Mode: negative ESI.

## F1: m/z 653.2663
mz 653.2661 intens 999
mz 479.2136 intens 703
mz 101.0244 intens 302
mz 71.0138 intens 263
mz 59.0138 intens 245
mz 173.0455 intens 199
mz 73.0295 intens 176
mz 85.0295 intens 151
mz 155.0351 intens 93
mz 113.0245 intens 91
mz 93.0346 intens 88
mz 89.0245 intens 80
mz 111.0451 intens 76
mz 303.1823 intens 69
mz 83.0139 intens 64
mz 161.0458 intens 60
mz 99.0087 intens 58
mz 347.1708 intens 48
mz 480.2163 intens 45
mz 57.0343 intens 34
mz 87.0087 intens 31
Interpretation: Ion formula probably C28H45O17-. Energy setting: 27.5.
Peak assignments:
653.2661 = C28H45O17- precursor
479.2136 = C21H35O12- loss of C7H10O5
347.1708 = C16H27O8-
303.1823 = C15H27O6-
173.0455 = C7H9O5-
161.0458 = C6H9O5-
155.0351 = C7H7O4-
113.0245 = C5H5O3-
111.0451 = C6H7O2-
101.0244 = C4H5O3-
99.0087 = C4H3O3-
93.0346 = C6H5O-
89.0245 = C3H5O3-
87.0087 = C3H3O3-
85.0295 = C4H5O2-
83.0139 = C4H3O2-
73.0295 = C3H5O2-
71.0138 = C3H3O2-
59.0138 = C2H3O2-
57.0343 = C3H5O-

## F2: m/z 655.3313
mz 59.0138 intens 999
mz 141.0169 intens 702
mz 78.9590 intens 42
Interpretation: Unknown. Energy setting: 27.5.

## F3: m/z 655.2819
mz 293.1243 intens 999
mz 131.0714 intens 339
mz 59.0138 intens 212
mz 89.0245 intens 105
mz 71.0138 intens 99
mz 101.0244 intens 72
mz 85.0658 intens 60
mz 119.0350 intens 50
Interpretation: The ion is best explained as C28H47O17-. Energy setting: 27.5.
Peak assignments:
293.1243 = C12H21O8-
131.0714 = C6H11O3-
119.0350 = C4H7O4-
101.0244 = C4H5O3-
89.0245 = C3H5O3-
85.0658 = C5H9O-
71.0138 = C3H3O2-
59.0138 = C2H3O2-

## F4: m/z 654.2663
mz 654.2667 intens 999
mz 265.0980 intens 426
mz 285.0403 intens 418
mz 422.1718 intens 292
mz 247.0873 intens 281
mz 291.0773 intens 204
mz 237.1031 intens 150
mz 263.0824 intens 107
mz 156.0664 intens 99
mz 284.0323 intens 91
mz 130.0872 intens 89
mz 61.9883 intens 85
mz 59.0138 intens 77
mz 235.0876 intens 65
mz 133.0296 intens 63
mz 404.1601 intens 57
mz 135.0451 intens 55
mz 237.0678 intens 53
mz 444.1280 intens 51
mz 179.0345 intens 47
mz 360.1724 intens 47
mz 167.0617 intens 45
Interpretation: Level 4: C32H35F3N7O5-. Energy setting: 27.5.
Peak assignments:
654.2667 = C32H35F3N7O5- precursor
444.1280 = C24H16F2N5O2-
404.1601 = C21H21F3N3O2-
360.1724 = C22H22N3O2-
291.0773 = C17H11N2O3-
265.0980 = C16H13N2O2-
263.0824 = C16H11N2O2-
237.1031 = C15H13N2O-
235.0876 = C15H11N2O-
167.0617 = C11H7N2-
156.0664 = C7H10NO3-
135.0451 = C8H7O2-
133.0296 = C8H5O2-
130.0872 = C6H12NO2-
59.0138 = C2H3O2-

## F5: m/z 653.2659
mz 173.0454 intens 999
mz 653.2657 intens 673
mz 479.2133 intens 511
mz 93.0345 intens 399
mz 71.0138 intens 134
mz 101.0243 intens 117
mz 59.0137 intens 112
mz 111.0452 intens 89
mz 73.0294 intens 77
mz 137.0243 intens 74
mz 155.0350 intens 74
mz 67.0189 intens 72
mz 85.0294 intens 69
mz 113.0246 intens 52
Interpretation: Ion formula probably C28H45O17-. Energy setting: 27.5.
Peak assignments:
653.2657 = C28H45O17- precursor
479.2133 = C21H35O12- loss of C7H10O5
173.0454 = C7H9O5-
155.0350 = C7H7O4-
137.0243 = C7H5O3-
113.0246 = C5H5O3-
111.0452 = C6H7O2-
101.0243 = C4H5O3-
93.0345 = C6H5O-
85.0294 = C4H5O2-
73.0294 = C3H5O2-
71.0138 = C3H3O2-
67.0189 = C4H3O-
59.0137 = C2H3O2-

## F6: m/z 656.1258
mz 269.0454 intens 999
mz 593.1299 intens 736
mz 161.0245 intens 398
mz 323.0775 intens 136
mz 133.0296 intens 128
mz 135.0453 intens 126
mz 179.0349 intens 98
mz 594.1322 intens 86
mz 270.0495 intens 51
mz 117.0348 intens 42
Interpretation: Best formula C30H27NO16 as [M-H]-; not identified further. Energy setting: 27.5.
Peak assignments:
323.0775 = C15H15O8-
269.0454 = C15H9O5-
179.0349 = C9H7O4-
161.0245 = C9H5O3-
135.0453 = C8H7O2-
133.0296 = C8H5O2-
117.0348 = C8H5O-

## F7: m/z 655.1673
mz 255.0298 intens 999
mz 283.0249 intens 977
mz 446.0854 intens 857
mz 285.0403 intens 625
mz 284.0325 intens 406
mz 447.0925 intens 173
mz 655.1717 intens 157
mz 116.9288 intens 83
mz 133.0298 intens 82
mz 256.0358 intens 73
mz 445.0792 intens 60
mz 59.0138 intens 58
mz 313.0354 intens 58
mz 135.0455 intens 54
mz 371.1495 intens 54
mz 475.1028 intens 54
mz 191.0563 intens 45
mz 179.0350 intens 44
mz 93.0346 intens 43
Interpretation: Likely formula C32H32O15 ([M-H]-, ion C32H31O15-). Energy setting: 27.5.
Peak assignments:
655.1717 = C32H31O15- precursor
446.0854 = C21H18O11-•
445.0792 = C21H17O11-
313.0354 = C16H9O7-
285.0403 = C15H9O6-
284.0325 = C15H8O6-•
191.0563 = C7H11O6-
179.0350 = C9H7O4-
135.0455 = C8H7O2-
133.0298 = C8H5O2-
93.0346 = C6H5O-
59.0138 = C2H3O2-

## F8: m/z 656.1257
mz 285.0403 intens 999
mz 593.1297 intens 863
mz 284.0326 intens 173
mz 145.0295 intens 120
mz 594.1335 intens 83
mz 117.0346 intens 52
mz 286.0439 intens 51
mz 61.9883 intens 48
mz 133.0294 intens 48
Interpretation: Not annotated. Energy setting: 27.5.
